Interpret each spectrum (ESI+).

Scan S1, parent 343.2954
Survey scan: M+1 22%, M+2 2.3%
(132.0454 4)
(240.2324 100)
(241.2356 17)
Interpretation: The ion is C19H39N2O3+. Likely class: Carboxylic acids and derivatives. (p = 1.00). tR 4.6 min. CE 30.
Assigned peaks: 240.2324 C15H30NO+

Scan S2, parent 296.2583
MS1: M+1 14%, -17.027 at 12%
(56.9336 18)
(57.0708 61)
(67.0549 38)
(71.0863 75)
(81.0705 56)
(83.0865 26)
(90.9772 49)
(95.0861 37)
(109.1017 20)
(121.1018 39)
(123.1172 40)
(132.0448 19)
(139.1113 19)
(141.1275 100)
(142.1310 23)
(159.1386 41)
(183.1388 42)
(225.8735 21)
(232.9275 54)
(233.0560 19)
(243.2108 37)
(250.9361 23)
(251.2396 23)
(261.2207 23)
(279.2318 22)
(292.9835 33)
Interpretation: The ion is C18H34NO2+. (p = 0.99). tR 7.7 min. CE 30.
Assigned peaks: 279.2318 C18H31O2+ (loss of NH3); 243.2108 C18H27+ (loss of 2 H2O + NH3); 183.1388 C11H19O2+; 159.1386 C9H19O2+; 141.1275 C9H17O+; 139.1113 C9H15O+; 123.1172 C9H15+; 121.1018 C9H13+; 109.1017 C8H13+; 95.0861 C7H11+; 83.0865 C6H11+; 81.0705 C6H9+; 71.0863 C5H11+; 67.0549 C5H7+; 57.0708 C4H9+

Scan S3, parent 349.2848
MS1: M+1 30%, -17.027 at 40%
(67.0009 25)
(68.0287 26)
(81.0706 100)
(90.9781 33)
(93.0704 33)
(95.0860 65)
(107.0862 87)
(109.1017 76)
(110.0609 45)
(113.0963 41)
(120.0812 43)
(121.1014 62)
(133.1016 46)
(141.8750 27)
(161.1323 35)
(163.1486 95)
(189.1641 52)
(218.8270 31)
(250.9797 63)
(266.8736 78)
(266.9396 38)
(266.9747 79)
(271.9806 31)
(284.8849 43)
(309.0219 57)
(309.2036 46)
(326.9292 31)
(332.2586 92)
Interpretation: The ion is C21H37N2O2+. (p = 0.95). tR 7.8 min. CE 30.
Assigned peaks: 332.2586 C21H34NO2+ (loss of NH3); 189.1641 C14H21+; 163.1486 C12H19+; 161.1323 C12H17+; 133.1016 C10H13+; 121.1014 C9H13+; 120.0812 C8H10N+; 113.0963 C7H13O+; 110.0609 C6H8NO+; 109.1017 C8H13+; 107.0862 C8H11+; 95.0860 C7H11+; 93.0704 C7H9+; 81.0706 C6H9+

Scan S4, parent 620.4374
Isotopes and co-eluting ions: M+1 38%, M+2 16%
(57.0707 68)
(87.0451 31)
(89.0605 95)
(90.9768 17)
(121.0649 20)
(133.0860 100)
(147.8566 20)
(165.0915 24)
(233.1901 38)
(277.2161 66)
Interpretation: Ion C32H62NO10+, likely [M+NH4]+ of C32H58O10; structure open. (p = 0.95). tR 8.7 min. CE 30.
Chance of each structure for C32H58O10 [M+NH4]+: Igepal CA, CC(C)(C)CC(C)(C)c1ccc(OCCOCCOCCOCCOCCOCCOCCOCCOCCO)cc1: 0.48; CCCCCCCCc1ccc(OCCOCCOCCOCCOCCOCCOCCOCCOCCO)cc1: 0.10; something else: 0.42
Assigned peaks: 277.2161 C18H29O2+; 233.1901 C16H25O+; 165.0915 C10H13O2+; 133.0860 C6H13O3+; 121.0649 C8H9O+; 89.0605 C4H9O2+; 87.0451 C4H7O2+; 57.0707 C4H9+

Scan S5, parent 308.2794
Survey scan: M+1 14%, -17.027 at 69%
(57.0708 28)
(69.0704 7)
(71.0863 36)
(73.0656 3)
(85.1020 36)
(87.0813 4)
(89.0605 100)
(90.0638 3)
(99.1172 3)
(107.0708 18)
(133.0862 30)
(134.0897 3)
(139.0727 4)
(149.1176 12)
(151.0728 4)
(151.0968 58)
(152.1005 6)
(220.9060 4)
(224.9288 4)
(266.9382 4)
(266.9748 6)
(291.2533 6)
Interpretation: Ion C16H38NO4+, likely [M+NH4]+ of C16H34O4; structure open. (p = 0.96). tR 8.9 min. CE 30.
Chance of each structure for C16H34O4 [M+NH4]+: 2-[2-(2-decoxyethoxy)ethoxy]ethanol, CCCCCCCCCCOCCOCCOCCO: 0.49; 2-[2-[2-(8-methylnonoxy)ethoxy]ethoxy]ethanol, CC(C)CCCCCCCOCCOCCOCCO: 0.14; 2-[2-[2-(3-methylnonoxy)ethoxy]ethoxy]ethanol, CCCCCCC(C)CCOCCOCCOCCO: 0.06; 2-[2-[2-(7-methylnonoxy)ethoxy]ethoxy]ethanol, CCC(C)CCCCCCOCCOCCOCCO: 0.04; something else: 0.27
Assigned peaks: 291.2533 C16H35O4+ (loss of NH3); 151.0968 C6H15O4+; 149.1176 C7H17O3+; 107.0708 C4H11O3+; 85.1020 C6H13+; 71.0863 C5H11+; 69.0704 C5H9+; 57.0708 C4H9+

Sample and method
Organism listed for the study: Reticulitermes speratus
Acquired on: Q Exactive
This injection: sex: male; organism: Reticulitermes speratus; isolate: PKMC_MT552; tissue: Primary king midgut content
